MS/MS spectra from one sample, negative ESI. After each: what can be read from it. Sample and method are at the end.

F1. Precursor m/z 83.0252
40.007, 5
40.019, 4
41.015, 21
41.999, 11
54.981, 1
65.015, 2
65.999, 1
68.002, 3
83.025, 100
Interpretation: C3H3N2O-; most likely C3H4N2O as [M-H]-. No structure assigned. Confidence 0.98. RT = 19.5 min Energy setting: 77.
Ranked candidates for C3H4N2O [M-H]-: N-cyanoacetamide, CC(=O)NC#N, p=0.31 | none of these, p=0.69
Peak assignments: 40.019: C2H2N- loss of HNCO | 41.999: CNO- loss of C2H3N | 65.015: C3HN2- loss of H2O | 65.999: C3NO- loss of NH3 | 68.002: C2N2O-• | 83.025: precursor

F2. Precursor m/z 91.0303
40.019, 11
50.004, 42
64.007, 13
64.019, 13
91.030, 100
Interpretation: Composition C5H3N2-; not identified further. Confidence 1.00. RT = 19.5 min Energy setting: 77.
Peak assignments: 50.004: C3N- loss of C2H3N | 64.007: C3N2-• | 64.019: C4H2N- loss of HCN | 91.030: precursor

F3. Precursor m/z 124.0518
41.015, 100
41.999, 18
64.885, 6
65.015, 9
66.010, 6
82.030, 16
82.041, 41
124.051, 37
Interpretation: C5H6N3O-; most likely C5H7N3O as [M-H]-. No structure assigned. Confidence 0.99. RT = 19.5 min Energy setting: 77.
Ranked candidates for C5H7N3O [M-H]-: CC1=NC(=N)NC(=O)C1 (in silico), p=0.06 | 6-amino-2-imino-3H-pyridin-4-ol, N=C1CC(O)=CC(N)=N1, p=0.04 | none of these, p=0.90
Peak assignments: 41.999: CNO- loss of C4H6N2 | 65.015: C3HN2- loss of C2H5NO | 82.030: C4H4NO- loss of CH2N2 | 82.041: C3H4N3- loss of C2H2O | 124.051: precursor

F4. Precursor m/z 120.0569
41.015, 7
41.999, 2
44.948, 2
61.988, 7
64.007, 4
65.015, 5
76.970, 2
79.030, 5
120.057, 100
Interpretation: Composition C6H6N3-; not identified further. Confidence 0.97. RT = 19.5 min Energy setting: 77.
Peak assignments: 64.007: C3N2-• | 65.015: C3HN2- loss of C3H5N | 79.030: C4H3N2- loss of C2H3N | 120.057: precursor

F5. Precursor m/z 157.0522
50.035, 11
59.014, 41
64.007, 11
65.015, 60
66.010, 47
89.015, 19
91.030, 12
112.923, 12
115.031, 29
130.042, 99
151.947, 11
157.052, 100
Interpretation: C8H5N4-; most likely C8H6N4 as [M-H]-. No structure assigned. Confidence 0.95. RT = 19.5 min Energy setting: 77.
Ranked candidates for C8H6N4 [M-H]-: [3-(cyanoamino)phenyl]cyanamide, N#CNc1cccc(NC#N)c1, p=0.25 | 1H-benzimidazol-2-ylcyanamide, N#CNc1nc2ccccc2[nH]1, p=0.11 | 2-amino-3H-benzimidazole-5-carbonitrile, N#Cc1ccc2nc(N)[nH]c2c1, p=0.04 | [2-(cyanoamino)phenyl]cyanamide, N#CNc1ccccc1NC#N, p=0.04 | none of these, p=0.56
Peak assignments: 64.007: C3N2-• | 65.015: C3HN2- loss of C5H4N2 | 91.030: C5H3N2- loss of C3H2N2 | 130.042: C7H4N3- loss of HCN | 157.052: precursor

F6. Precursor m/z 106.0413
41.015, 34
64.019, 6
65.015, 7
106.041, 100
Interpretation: C5H4N3-; most likely C5H5N3 as [M-H]-. No structure assigned. Confidence 0.90. RT = 19.5 min Energy setting: 77.
Peak assignments: 64.019: C4H2N- loss of CH2N2 | 65.015: C3HN2- loss of C2H3N | 106.041: precursor

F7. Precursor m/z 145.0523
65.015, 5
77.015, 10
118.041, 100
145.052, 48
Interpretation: C7H5N4-; most likely C7H6N4 as [M-H]-. No structure assigned. Confidence 0.99. RT = 19.5 min Energy setting: 77.
Peak assignments: 65.015: C3HN2- loss of C4H4N2 | 77.015: C4HN2- loss of C3H4N2 | 118.041: C6H4N3- loss of HCN | 145.052: precursor

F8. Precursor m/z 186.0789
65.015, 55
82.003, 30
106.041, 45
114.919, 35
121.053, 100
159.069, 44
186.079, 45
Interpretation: C9H8N5-; most likely C9H9N5 as [M-H]-. No structure assigned. Confidence 0.95. RT = 19.5 min Energy setting: 77.
Peak assignments: 65.015: C3HN2- | 106.041: C5H4N3- loss of C4H4N2 | 121.053: C5H5N4- loss of C4H3N | 186.079: precursor

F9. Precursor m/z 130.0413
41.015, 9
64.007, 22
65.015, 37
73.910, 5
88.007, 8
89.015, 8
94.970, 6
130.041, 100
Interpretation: Composition C7H4N3-; not identified further. Confidence 1.00. RT = 19.5 min Energy setting: 77.
Peak assignments: 64.007: C3N2-• | 65.015: C3HN2- loss of C4H3N | 130.041: precursor

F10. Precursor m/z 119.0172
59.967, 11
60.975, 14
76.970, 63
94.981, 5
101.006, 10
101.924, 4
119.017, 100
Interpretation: Tentative composition C4H7O2S-. Likely class: Sulfonyls. Confidence 0.51. RT = 19.5 min Energy setting: 77.
Peak assignments: 60.975: CHOS- loss of C3H6O | 76.970: CHO2S- loss of C3H6 | 101.006: C4H5OS- loss of H2O | 119.017: precursor

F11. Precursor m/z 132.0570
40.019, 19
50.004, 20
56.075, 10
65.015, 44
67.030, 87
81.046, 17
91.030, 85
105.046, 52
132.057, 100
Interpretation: Composition C7H6N3-; not identified further. Confidence 1.00. RT = 19.5 min Energy setting: 77.
Peak assignments: 40.019: C2H2N- loss of C5H4N2 | 50.004: C3N- loss of C4H6N2 | 65.015: C3HN2- loss of C4H5N | 67.030: C3H3N2- loss of C4H3N | 91.030: C5H3N2- loss of C2H3N | 105.046: C6H5N2- loss of HCN | 132.057: precursor

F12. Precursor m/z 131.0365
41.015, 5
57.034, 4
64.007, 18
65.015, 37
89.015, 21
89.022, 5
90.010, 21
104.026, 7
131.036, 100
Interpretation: Composition C6H3N4-; not identified further. Likely class: Organonitrogen compounds. Confidence 1.00. RT = 19.5 min Energy setting: 77.
Peak assignments: 64.007: C3N2-• | 65.015: C3HN2- loss of C3H2N2 | 90.010: C4N3- loss of C2H3N | 131.036: precursor

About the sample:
MS platform: Thermo Orbitrap Exploris 240
Sample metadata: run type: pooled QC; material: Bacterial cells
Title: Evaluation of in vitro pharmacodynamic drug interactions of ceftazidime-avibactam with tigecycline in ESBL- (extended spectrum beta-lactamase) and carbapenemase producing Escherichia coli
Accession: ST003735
